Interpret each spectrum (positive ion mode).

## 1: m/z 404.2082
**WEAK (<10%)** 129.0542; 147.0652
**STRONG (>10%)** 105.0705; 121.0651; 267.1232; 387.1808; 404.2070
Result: C22H30NO6+; most likely C22H26O6 as [M+NH4]+. No structure assigned. Estimated probability 0.99. Observed at 38 s.
Fragment ions: m/z 105.0705 C8H9+; m/z 121.0651 C8H9O+; m/z 129.0542 C6H9O3+; m/z 147.0652 C6H11O4+; m/z 267.1232 C14H19O5+; m/z 387.1808 C22H27O6+ loss of NH3; m/z 404.2070 precursor
Possible structures for C22H26O6 [M+NH4]+ (probability): 47% Cc1ccc(C2OC3COC(c4ccc(C)cc4)OC3C(C(O)CO)O2)cc1; 6% Cc1cccc(C2OC3COC(c4cccc(C)c4)OC3C(C(O)CO)O2)c1; 5% Cc1ccccc1C1OC2COC(c3ccccc3C)OC2C(C(O)CO)O1; 4% Cc1ccc(C2OCC(C3OC(c4ccc(C)cc4)OC3C(O)CO)O2)cc1; 38% none of these

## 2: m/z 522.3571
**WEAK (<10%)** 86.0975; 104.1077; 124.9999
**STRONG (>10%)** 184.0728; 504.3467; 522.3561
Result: [M+H]+ of LPC 18:1, C26H52NO7P (rule-based lipid annotation). Observed at 99 s.
Fragment ions: m/z 104.1077 C5H14NO+; m/z 124.9999 C2H6O4P+; m/z 184.0728 C5H15NO4P+; m/z 504.3467 C26H51NO6P+ loss of H2O; m/z 522.3561 precursor

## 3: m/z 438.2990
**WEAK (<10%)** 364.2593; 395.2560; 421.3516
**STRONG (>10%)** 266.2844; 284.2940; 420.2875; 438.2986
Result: Lipid LPE O-16:1 (C21H44NO6P, [M+H]+), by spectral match. Compound class: ether lysophosphatidylethanolamine. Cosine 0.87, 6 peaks. Observed at 124 s.
Fragment ions: m/z 266.2844 C18H36N+; m/z 284.2940 C18H38NO+; m/z 364.2593 C18H39NO4P+ loss of C3H6O2; m/z 420.2875 C21H43NO5P+ loss of H2O; m/z 438.2986 precursor

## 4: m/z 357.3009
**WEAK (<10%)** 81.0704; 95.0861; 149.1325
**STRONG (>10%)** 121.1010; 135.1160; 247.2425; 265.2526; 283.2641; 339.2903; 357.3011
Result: Composition C21H41O4+; not identified further. Class: Glycerolipids. Estimated probability 1.00. Observed at 161 s.
Fragment ions: m/z 81.0704 C6H9+; m/z 95.0861 C7H11+; m/z 121.1010 C9H13+; m/z 135.1160 C10H15+; m/z 149.1325 C11H17+; m/z 247.2425 C18H31+; m/z 265.2526 C18H33O+ loss of C3H8O3; m/z 283.2641 C18H35O2+ loss of C3H6O2; m/z 339.2903 C21H39O3+ loss of H2O; m/z 357.3011 precursor

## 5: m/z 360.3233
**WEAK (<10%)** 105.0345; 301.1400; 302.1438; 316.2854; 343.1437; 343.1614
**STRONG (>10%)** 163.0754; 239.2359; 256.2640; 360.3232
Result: Lipid FA 22:1 amide (C22H43NO, [M+Na]+); chains and positions are not fixed. This ion alone may not settle the call. Estimated probability 0.92. Observed at 271 s.
Fragment ions: m/z 239.2359 C16H31O+; m/z 256.2640 C16H34NO+; m/z 360.3232 precursor

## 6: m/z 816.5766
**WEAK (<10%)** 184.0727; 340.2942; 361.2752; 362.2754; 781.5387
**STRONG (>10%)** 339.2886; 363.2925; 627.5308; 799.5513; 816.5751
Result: Composition C44H83NO10P+; not identified further. Class: Glycerophospholipids. Estimated probability 0.98. Observed at 322 s.
Fragment ions: m/z 184.0727 C5H15NO4P+; m/z 339.2886 C21H39O3+; m/z 361.2752 C23H37O3+; m/z 363.2925 C26H37N+•; m/z 627.5308 C41H71O4+; m/z 781.5387 C44H78O9P+ loss of H2O + NH3; m/z 799.5513 C44H80O10P+ loss of NH3; m/z 816.5751 precursor

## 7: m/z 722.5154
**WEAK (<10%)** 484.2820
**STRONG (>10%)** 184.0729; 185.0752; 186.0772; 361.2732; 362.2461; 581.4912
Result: Composition C41H73NO7P+; not identified further. Class: Glycerophospholipids. Estimated probability 0.99. Observed at 367 s.
Fragment ions: m/z 184.0729 C5H15NO4P+; m/z 361.2732 C23H37O3+; m/z 484.2820 C25H43NO6P+

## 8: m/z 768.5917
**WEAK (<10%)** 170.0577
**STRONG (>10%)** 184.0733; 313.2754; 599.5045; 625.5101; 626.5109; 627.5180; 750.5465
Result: [M+H]+ of PC O-36:4, C44H82NO7P (rule-based lipid annotation). Observed at 372 s.
Fragment ions: m/z 170.0577 C4H13NO4P+; m/z 184.0733 C5H15NO4P+; m/z 313.2754 C19H37O3+; m/z 599.5045 C39H67O4+; m/z 626.5109 C33H73NO7P+

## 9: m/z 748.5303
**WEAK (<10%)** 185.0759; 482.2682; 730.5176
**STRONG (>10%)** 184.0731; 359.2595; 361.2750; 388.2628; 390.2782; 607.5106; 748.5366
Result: The ion is best explained as C43H75NO7P+. Observed at 380 s.
Fragment ions: m/z 184.0731 C5H15NO4P+; m/z 359.2595 C23H35O3+; m/z 361.2750 C23H37O3+; m/z 482.2682 C25H41NO6P+; m/z 607.5106 C41H67O3+; m/z 730.5176 C43H73NO6P+ loss of H2O

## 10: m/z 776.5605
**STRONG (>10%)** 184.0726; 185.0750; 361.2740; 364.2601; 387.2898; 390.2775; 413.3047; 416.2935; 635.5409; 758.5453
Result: Composition C45H79NO7P+; not identified further. Class: Glycerophospholipids. Estimated probability 0.98. Observed at 411 s.
Fragment ions: m/z 184.0726 C5H15NO4P+; m/z 361.2740 C23H37O3+; m/z 364.2601 C18H39NO4P+; m/z 387.2898 C25H39O3+; m/z 635.5409 C43H71O3+; m/z 758.5453 C45H77NO6P+ loss of H2O

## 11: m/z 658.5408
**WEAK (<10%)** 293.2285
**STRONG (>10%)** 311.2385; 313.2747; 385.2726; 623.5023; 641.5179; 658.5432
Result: DG 16:0_22:6, C41H68O5, [M+NH4]+; diacylglycerol by its class-specific fragments. Chain lengths come from the fragments; sn-positions and double-bond positions are open. Observed at 448 s.
Fragment ions: m/z 311.2385 C22H31O+; m/z 313.2747 C19H37O3+; m/z 385.2726 C25H37O3+; m/z 623.5023 C41H67O4+ loss of H2O + NH3; m/z 641.5179 C41H69O5+ loss of NH3; m/z 658.5432 precursor

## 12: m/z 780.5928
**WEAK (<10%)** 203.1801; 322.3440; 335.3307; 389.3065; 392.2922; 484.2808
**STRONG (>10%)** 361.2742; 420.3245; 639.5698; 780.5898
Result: C45H83NO7P+; most likely C45H82NO7P as [M+H]+. No structure assigned. Class: Glycerophospholipids. Estimated probability 0.99. Observed at 468 s.
Fragment ions: m/z 203.1801 C15H23+; m/z 335.3307 C23H43O+; m/z 361.2742 C23H37O3+; m/z 389.3065 C25H41O3+; m/z 484.2808 C25H43NO6P+; m/z 639.5698 C43H75O3+; m/z 780.5898 precursor

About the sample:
Sample origin: Mus musculus
This injection: treatment: palmitate + oleate; genotype: wild type; material: macrophages; method: QTOF positive mode
Study: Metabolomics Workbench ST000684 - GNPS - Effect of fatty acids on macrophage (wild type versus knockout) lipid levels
